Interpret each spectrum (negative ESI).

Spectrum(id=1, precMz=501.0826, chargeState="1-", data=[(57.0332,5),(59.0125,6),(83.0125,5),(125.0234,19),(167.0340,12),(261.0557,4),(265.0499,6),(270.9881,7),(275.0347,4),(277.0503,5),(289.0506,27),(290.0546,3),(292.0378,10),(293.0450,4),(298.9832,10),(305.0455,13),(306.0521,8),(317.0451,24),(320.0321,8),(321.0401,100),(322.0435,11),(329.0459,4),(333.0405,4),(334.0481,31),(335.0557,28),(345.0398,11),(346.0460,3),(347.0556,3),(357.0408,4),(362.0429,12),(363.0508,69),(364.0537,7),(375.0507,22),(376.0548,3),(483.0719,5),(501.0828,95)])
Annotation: Likely formula C27H18O10 ([M-H]-, ion C27H17O10-). Collision energy 27.5.
Annotated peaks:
- 501.0828 C27H17O10- precursor
- 483.0719 C27H15O9-
- 375.0507 C21H11O7-
- 363.0508 C20H11O7-
- 335.0557 C19H11O6-
- 334.0481 C19H10O6-•
- 293.0450 C17H9O5-
- 277.0503 C17H9O4-

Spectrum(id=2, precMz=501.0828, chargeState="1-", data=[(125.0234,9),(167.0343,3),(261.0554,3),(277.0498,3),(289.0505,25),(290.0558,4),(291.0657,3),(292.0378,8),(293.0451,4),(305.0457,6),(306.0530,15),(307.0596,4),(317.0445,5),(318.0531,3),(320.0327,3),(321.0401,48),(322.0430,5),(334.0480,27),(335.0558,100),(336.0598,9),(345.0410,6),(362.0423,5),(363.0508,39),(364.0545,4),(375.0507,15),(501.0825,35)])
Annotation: Likely formula C27H18O10 ([M-H]-, ion C27H17O10-). Collision energy 27.5.
Annotated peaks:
- 501.0825 C27H17O10- precursor
- 375.0507 C21H11O7-
- 363.0508 C20H11O7-
- 335.0558 C19H11O6-
- 334.0480 C19H10O6-•
- 306.0530 C18H10O5-•
- 293.0451 C17H9O5-

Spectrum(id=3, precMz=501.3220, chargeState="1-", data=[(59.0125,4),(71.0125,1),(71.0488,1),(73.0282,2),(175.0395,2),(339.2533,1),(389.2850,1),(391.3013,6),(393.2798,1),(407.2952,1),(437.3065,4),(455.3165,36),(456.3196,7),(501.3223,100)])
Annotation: Ion formula C30H45O6-; adduct and structure open. Collision energy 27.5.
Annotated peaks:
- 501.3223 C30H45O6- precursor
- 455.3165 C29H43O4-
- 437.3065 C29H41O3-
- 391.3013 C28H39O-
- 175.0395 C10H7O3-

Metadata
Species named by the depositors: Carya illinoinensis
MS platform: Q Exactive
Study: Reference metabolome of Carya illinoinensis, several tissues, redundant spectra removed
